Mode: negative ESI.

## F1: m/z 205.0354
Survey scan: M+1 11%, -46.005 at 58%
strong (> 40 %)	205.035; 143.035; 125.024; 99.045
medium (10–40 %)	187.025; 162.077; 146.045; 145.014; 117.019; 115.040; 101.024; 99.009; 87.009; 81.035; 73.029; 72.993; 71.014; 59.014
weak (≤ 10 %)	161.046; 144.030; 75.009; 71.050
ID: Ion formula C7H9O7-; adduct and structure open. Estimated probability 1.00. RT = 53 s Energy setting: 30.
Peak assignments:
205.035 precursor
187.025 C7H7O6- (loss of H2O)
161.046 C6H9O5- (loss of CO2)
145.014 C5H5O5- (loss of C2H4O2)
143.035 C6H7O4- (loss of CH2O3)
125.024 C6H5O3- (loss of CH4O4)
117.019 C4H5O4- (loss of C3H4O3)
115.040 C5H7O3- (loss of C2H2O4)
101.024 C4H5O3-
99.045 C5H7O2-
99.009 C4H3O3-
87.009 C3H3O3-
81.035 C5H5O-
75.009 C2H3O3-
73.029 C3H5O2-
72.993 C2HO3-
71.050 C4H7O-
71.014 C3H3O2-
59.014 C2H3O2-

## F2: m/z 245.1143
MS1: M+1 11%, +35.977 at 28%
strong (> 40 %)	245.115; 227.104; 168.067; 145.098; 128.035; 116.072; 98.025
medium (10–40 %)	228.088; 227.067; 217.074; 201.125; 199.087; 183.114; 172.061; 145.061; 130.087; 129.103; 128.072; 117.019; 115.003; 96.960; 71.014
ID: Likely formula C10H18N2O5 ([M-H]-, ion C10H17N2O5-). Class: Carboxylic acids and derivatives. Estimated probability 0.99. RT = 53 s Energy setting: 30.
Peak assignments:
245.115 precursor
228.088 C10H14NO5- (loss of NH3)
227.104 C10H15N2O4- (loss of H2O)
201.125 C9H17N2O3- (loss of CO2)
183.114 C9H15N2O2- (loss of CH2O3)
172.061 C7H10NO4- (loss of C3H7NO)
168.067 C8H10NO3- (loss of C2H7NO2)
145.098 C6H13N2O2-
145.061 C5H9N2O3-
130.087 C6H12NO2-
129.103 C6H13N2O-
128.072 C6H10NO2-
128.035 C5H6NO3-
117.019 C4H5O4-
116.072 C5H10NO2-
115.003 C4H3O4-
98.025 C4H4NO2-
71.014 C3H3O2-
Structure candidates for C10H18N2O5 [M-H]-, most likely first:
gamma-glutamylvaline, CC(C)C(NC(=O)CCC(N)C(=O)O)C(=O)O 0.08
H-glu-val-oh, CC(C)C(NC(=O)C(N)CCC(=O)O)C(=O)O 0.06
something else 0.86

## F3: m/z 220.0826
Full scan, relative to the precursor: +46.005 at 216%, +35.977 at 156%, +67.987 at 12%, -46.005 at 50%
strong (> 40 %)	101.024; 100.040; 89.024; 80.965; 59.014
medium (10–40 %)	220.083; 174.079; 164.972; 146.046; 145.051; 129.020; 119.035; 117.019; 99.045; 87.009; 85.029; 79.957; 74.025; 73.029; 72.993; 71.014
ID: Ion formula C8H14NO6-; adduct and structure open. This ion alone may not settle the call. Estimated probability 0.98. RT = 54 s Energy setting: 30.
Peak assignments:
220.083 precursor
146.046 C5H8NO4- (loss of C3H6O2)
145.051 C6H9O4- (loss of C2H5NO2)
129.020 C5H5O4- (loss of C3H9NO2)
119.035 C4H7O4-
117.019 C4H5O4-
101.024 C4H5O3-
100.040 C4H6NO2-
99.045 C5H7O2-
89.024 C3H5O3-
87.009 C3H3O3-
85.029 C4H5O2-
74.025 C2H4NO2-
73.029 C3H5O2-
72.993 C2HO3-
71.014 C3H3O2-
59.014 C2H3O2-

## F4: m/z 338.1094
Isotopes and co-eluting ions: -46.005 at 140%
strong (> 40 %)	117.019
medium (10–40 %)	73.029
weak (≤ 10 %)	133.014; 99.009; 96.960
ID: Tentative composition C12H20NO10-. Estimated probability 0.58. RT = 54 s Energy setting: 30.
Peak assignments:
117.019 C4H5O4-
73.029 C3H5O2-

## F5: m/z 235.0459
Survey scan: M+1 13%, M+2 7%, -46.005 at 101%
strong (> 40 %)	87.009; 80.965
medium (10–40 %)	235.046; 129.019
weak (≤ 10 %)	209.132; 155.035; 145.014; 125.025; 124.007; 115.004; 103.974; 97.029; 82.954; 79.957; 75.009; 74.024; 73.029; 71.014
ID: Ion formula C8H11O8-; adduct and structure open. Estimated probability 1.00. RT = 55 s Energy setting: 30.
Peak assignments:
235.046 precursor
155.035 C7H7O4- (loss of CH4O4)
145.014 C5H5O5- (loss of C3H6O3)
129.019 C5H5O4-
125.025 C6H5O3-
115.004 C4H3O4-
97.029 C5H5O2-
87.009 C3H3O3-
75.009 C2H3O3-
73.029 C3H5O2-
71.014 C3H3O2-

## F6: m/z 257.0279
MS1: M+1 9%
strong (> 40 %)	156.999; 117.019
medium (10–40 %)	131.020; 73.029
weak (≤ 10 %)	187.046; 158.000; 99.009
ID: Likely formula C8H12O8 ([M+Na-2H]-, ion C8H10NaO8-). This ion alone may not settle the call. Estimated probability 0.92. RT = 55 s Energy setting: 30.
Peak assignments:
156.999 C2H5O8-
117.019 C4H5O4-
73.029 C3H5O2-

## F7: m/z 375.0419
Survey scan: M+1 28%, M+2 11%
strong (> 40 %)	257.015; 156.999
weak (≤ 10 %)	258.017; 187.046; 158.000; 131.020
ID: Best formula C18H11F3N2O2S as [M-H]-; not identified further. RT = 55 s Energy setting: 30.

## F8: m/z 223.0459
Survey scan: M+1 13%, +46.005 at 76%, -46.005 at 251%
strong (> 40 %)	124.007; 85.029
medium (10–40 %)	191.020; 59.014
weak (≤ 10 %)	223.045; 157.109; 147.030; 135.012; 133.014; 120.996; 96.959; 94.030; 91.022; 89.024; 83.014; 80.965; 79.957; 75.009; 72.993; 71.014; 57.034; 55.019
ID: Ion formula C7H11O8-; adduct and structure open. Estimated probability 1.00. RT = 56 s Energy setting: 30.
Peak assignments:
223.045 precursor
191.020 C6H7O7- (loss of CH4O)
147.030 C5H7O5- (loss of C2H4O3)
85.029 C4H5O2-
83.014 C4H3O2-
75.009 C2H3O3-
59.014 C2H3O2-
57.034 C3H5O-

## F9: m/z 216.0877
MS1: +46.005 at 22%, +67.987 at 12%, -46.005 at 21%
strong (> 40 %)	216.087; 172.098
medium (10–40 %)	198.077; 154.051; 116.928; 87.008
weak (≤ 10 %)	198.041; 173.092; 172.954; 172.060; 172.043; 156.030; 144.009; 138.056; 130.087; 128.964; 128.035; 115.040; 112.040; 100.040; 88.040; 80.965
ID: Ion formula C9H14NO5-; adduct and structure open. Estimated probability 0.99. RT = 56 s Energy setting: 30.
Peak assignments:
216.087 precursor
198.077 C9H12NO4- (loss of H2O)
172.098 C8H14NO3- (loss of CO2)
156.030 C6H6NO4- (loss of C3H8O)
154.051 C7H8NO3- (loss of C2H6O2)
138.056 C7H8NO2- (loss of C2H6O3)
130.087 C6H12NO2- (loss of C3H2O3)
128.035 C5H6NO3- (loss of C4H8O2)
115.040 C5H7O3-
112.040 C5H6NO2-
100.040 C4H6NO2-
88.040 C3H6NO2-
87.008 C3H3O3-

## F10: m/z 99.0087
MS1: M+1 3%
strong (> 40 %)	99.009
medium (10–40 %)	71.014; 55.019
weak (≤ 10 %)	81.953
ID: Likely formula C4H4O3 ([M-H]-, ion C4H3O3-). Estimated probability 0.95. RT = 57 s Energy setting: 30.
Peak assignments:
99.009 precursor
71.014 C3H3O2- (loss of CO)
55.019 C3H3O- (loss of CO2)
Structure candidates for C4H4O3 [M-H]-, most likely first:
Succinic anhydride, O=C1CCC(=O)O1 0.30
Vinylglyoxylate, C=CC(=O)C(=O)O 0.13
4-oxobut-3-enoic acid, O=C=CCC(=O)O 0.04
something else 0.53

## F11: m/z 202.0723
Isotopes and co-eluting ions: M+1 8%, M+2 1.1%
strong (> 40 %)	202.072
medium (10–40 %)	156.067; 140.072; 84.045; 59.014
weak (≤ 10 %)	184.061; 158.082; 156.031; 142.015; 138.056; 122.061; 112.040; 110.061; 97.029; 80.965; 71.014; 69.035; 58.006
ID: Ion formula C8H12NO5-; adduct and structure open. Estimated probability 1.00. RT = 76 s Energy setting: 30.
Peak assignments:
202.072 precursor
184.061 C8H10NO4- (loss of H2O)
158.082 C7H12NO3- (loss of CO2)
156.067 C7H10NO3- (loss of CH2O2)
142.015 C5H4NO4- (loss of C3H8O)
140.072 C7H10NO2- (loss of CH2O3)
138.056 C7H8NO2- (loss of CH2O2 + H2O)
122.061 C7H8NO- (loss of CH4O4)
112.040 C5H6NO2- (loss of C3H6O3)
110.061 C6H8NO- (loss of C2H4O4)
97.029 C5H5O2-
84.045 C4H6NO-
71.014 C3H3O2-
69.035 C4H5O-
59.014 C2H3O2-

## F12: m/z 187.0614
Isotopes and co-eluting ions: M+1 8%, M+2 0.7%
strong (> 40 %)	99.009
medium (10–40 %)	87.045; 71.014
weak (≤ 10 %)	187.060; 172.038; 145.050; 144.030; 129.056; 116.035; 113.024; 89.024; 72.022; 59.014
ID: Likely formula C8H12O5 ([M-H]-, ion C8H11O5-). Estimated probability 0.97. RT = 76 s Energy setting: 30.
Peak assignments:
187.060 precursor
129.056 C6H9O3- (loss of C2H2O2)
113.024 C5H5O3- (loss of C3H6O2)
99.009 C4H3O3- (loss of C4H8O2)
87.045 C4H7O2-
71.014 C3H3O2-

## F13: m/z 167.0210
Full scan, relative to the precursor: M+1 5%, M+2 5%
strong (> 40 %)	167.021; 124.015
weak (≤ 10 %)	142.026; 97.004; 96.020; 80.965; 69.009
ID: [M-H]- of Uric acid (C5H4N4O3); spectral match. O=c1[nH]c(=O)c2[nH]c(=O)[nH]c2[nH]1. RT = 76 s Energy setting: 30.
Peak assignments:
167.021 precursor
124.015 C4H2N3O2- (loss of HNCO)
97.004 C3HN2O2- (loss of C2H2N2O)
96.020 C3H2N3O- (loss of C2HNO2)
69.009 C2HN2O- (loss of C3H2N2O2)

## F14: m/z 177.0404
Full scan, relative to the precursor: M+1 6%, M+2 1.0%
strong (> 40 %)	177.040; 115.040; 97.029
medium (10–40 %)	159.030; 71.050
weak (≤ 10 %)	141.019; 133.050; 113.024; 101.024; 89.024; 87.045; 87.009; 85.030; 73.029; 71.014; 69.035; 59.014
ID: Likely formula C6H10O6 ([M-H]-, ion C6H9O6-). Estimated probability 0.97. RT = 77 s Energy setting: 30.
Peak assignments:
177.040 precursor
159.030 C6H7O5- (loss of H2O)
115.040 C5H7O3- (loss of CH2O3)
97.029 C5H5O2- (loss of CH4O4)
89.024 C3H5O3- (loss of C3H4O3)
87.009 C3H3O3- (loss of C3H6O3)
73.029 C3H5O2-
71.050 C4H7O-
71.014 C3H3O2-
Structure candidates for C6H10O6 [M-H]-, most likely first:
3,3-dihydroxyhexanedioic acid, O=C(O)CCC(O)(O)CC(=O)O 0.10
3-hydroxy-3-(hydroxymethyl)pentanedioic acid, O=C(O)CC(O)(CO)CC(=O)O (in silico) 0.07
2-(1,2-dihydroxyethyl)butanedioic acid, O=C(O)CC(C(=O)O)C(O)CO 0.04
3,4-dihydroxyhexanedioic acid, O=C(O)CC(O)C(O)CC(=O)O (in silico) 0.03
something else 0.76

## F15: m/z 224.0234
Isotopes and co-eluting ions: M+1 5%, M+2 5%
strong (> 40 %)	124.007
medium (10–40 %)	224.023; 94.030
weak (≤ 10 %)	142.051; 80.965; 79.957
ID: Likely formula C6H11NO6S ([M-H]-, ion C6H10NO6S-). Class: Fatty Acyls. Estimated probability 0.99. RT = 77 s Energy setting: 30.
Peak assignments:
224.023 precursor
124.007 C2H6NO3S-
94.030 C5H4NO-
Structure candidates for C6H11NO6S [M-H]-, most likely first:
succinoyltaurine, O=C(O)CCC(=O)NCCS(=O)(=O)O 0.49
something else 0.51

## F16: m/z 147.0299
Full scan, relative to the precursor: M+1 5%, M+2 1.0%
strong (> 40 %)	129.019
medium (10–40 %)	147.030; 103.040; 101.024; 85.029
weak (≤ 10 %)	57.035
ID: [M-H]- of 2-Hydroxyglutaric acid (C5H8O5); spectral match. O=C(O)CCC(O)C(=O)O Alternative with the same formula: 3-Hydroxyglutaric acid (O=C(O)CC(O)CC(=O)O). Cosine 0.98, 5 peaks. RT = 77 s Energy setting: 30.
Peak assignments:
147.030 precursor
129.019 C5H5O4- (loss of H2O)
103.040 C4H7O3- (loss of CO2)
101.024 C4H5O3- (loss of CH2O2)
85.029 C4H5O2- (loss of CH2O3)
57.035 C3H5O- (loss of C2H2O4)

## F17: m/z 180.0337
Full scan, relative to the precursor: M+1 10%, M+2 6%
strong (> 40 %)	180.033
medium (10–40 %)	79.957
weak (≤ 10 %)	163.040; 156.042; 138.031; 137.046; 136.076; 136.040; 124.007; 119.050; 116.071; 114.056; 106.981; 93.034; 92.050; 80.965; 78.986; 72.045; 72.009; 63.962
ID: Likely formula C5H11NO4S ([M-H]-, ion C5H10NO4S-). Estimated probability 0.94. RT = 77 s Energy setting: 30.
Peak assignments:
180.033 precursor
124.007 C2H6NO3S- (loss of C3H4O)
116.071 C5H10NO2- (loss of O2S)
114.056 C5H8NO2- (loss of H2O2S)
106.981 C2H3O3S- (loss of C3H7NO)
80.965 HO3S- (loss of C5H9NO)
78.986 CH3O2S-
72.045 C3H6NO-
72.009 C2H2NO2-
Structure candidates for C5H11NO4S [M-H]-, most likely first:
2-(propanoylamino)ethanesulfonic acid, CCC(=O)NCCS(=O)(=O)O 0.34
Acamprosate, CC(=O)NCCCS(=O)(=O)O 0.29
2-(2-oxopropylamino)ethanesulfonic acid, CC(=O)CNCCS(=O)(=O)O 0.07
something else 0.30

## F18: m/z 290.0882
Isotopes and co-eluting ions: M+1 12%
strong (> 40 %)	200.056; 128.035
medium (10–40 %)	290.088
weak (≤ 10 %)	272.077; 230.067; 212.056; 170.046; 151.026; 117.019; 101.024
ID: Likely formula C11H17NO8 ([M-H]-, ion C11H16NO8-). Class: Carboxylic acids and derivatives. Estimated probability 0.96. RT = 78 s Energy setting: 30.
Peak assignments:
290.088 precursor
230.067 C9H12NO6- (loss of C2H4O2)
200.056 C8H10NO5- (loss of C3H6O3)
170.046 C7H8NO4-
128.035 C5H6NO3-
Structure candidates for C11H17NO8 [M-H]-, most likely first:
O=C(O)C1CCC(=O)N1CC1(O)OCC(O)C(O)C1O 0.20
N-Fructosyl pyroglutamate, O=C(O)C1CCC(=O)N1CC1(O)OC(CO)C(O)C1O 0.15
O=C(CN1C(=O)CCC1C(=O)O)C(O)C(O)C(O)CO 0.09
O=CC(O)C(O)C(O)C(O)COC(=O)C1CCC(=O)N1 0.03
something else 0.53

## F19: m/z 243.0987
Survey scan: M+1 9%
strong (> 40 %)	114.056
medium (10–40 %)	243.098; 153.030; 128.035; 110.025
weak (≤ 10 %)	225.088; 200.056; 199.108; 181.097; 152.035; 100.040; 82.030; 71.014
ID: Ion formula C10H15N2O5-; adduct and structure open. Class: Carboxylic acids and derivatives. Estimated probability 1.00. RT = 78 s Energy setting: 30.
Peak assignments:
243.098 precursor
225.088 C10H13N2O4- (loss of H2O)
200.056 C8H10NO5- (loss of C2H5N)
199.108 C9H15N2O3- (loss of CO2)
181.097 C9H13N2O2- (loss of CH2O3)
153.030 C6H5N2O3- (loss of C4H10O2)
128.035 C5H6NO3-
114.056 C5H8NO2-
110.025 C5H4NO2-
100.040 C4H6NO2-

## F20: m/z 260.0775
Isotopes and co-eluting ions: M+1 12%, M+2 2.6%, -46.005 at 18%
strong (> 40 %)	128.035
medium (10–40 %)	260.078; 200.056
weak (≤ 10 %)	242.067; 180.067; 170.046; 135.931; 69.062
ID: Ion formula C10H14NO7-; adduct and structure open. Estimated probability 1.00. RT = 78 s Energy setting: 30.
Peak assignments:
260.078 precursor
242.067 C10H12NO6- (loss of H2O)
200.056 C8H10NO5- (loss of C2H4O2)
170.046 C7H8NO4- (loss of C3H6O3)
128.035 C5H6NO3-

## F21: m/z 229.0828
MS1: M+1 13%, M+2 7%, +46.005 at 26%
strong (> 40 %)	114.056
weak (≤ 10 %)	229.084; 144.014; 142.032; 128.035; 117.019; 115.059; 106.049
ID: Likely formula C9H14N2O5 ([M-H]-, ion C9H13N2O5-). Class: Carboxylic acids and derivatives. Estimated probability 0.99. RT = 79 s Energy setting: 30.
Peak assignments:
229.084 precursor
128.035 C5H6NO3-
114.056 C5H8NO2-
Structure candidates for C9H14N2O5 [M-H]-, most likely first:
Aspartyl-proline, NC(CC(=O)O)C(=O)N1CCCC1C(=O)O 0.48
something else 0.52

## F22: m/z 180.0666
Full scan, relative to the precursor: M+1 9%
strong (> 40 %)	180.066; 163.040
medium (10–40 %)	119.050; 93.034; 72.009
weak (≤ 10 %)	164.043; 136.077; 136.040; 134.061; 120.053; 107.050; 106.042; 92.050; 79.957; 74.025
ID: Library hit: Tyrosine; C9H11NO3; [M-H]-; NC(Cc1ccc(O)cc1)C(=O)O. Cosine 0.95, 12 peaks. RT = 79 s Energy setting: 30.
Peak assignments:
180.066 precursor
163.040 C9H7O3- (loss of NH3)
136.077 C8H10NO- (loss of CO2)
134.061 C8H8NO- (loss of CH2O2)
119.050 C8H7O- (loss of CH3NO2)
107.050 C7H7O- (*Cc1ccc(O)cc1)
93.034 C6H5O- (*c1ccc(O)cc1)
74.025 C2H4NO2- glycinate
72.009 C2H2NO2-

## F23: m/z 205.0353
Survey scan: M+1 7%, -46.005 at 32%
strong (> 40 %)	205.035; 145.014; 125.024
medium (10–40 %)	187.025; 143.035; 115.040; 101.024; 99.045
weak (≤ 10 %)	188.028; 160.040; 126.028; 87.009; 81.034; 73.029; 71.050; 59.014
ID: Ion formula C7H9O7-; adduct and structure open. Class: Carboxylic acids and derivatives. Estimated probability 1.00. RT = 79 s Energy setting: 30.
Peak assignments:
205.035 precursor
187.025 C7H7O6- (loss of H2O)
145.014 C5H5O5- (loss of C2H4O2)
143.035 C6H7O4- (loss of CH2O3)
125.024 C6H5O3- (loss of CH4O4)
115.040 C5H7O3- (loss of C2H2O4)
101.024 C4H5O3-
99.045 C5H7O2-
73.029 C3H5O2-

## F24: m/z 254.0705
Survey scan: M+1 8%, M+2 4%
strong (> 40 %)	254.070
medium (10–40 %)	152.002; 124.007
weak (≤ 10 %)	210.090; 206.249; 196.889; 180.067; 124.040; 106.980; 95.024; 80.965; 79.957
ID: Ion formula C8H16NO6S-; adduct and structure open. Class: Fatty Acyls. Estimated probability 1.00. RT = 81 s Energy setting: 30.
Peak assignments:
254.070 precursor
152.002 C3H6NO4S-
124.040 C6H6NO2-
124.007 C2H6NO3S-
106.980 C2H3O3S-
80.965 HO3S-

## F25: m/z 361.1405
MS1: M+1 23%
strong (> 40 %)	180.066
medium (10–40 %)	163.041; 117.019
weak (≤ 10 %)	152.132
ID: Ion formula C18H21N2O6-; adduct and structure open. Class: Carboxylic acids and derivatives. Estimated probability 0.99. RT = 82 s Energy setting: 30.
Peak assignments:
180.066 C9H10NO3-
163.041 C9H7O3-
117.019 C4H5O4-

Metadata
Acquired on: Thermo Scientific Q Exactive Plus
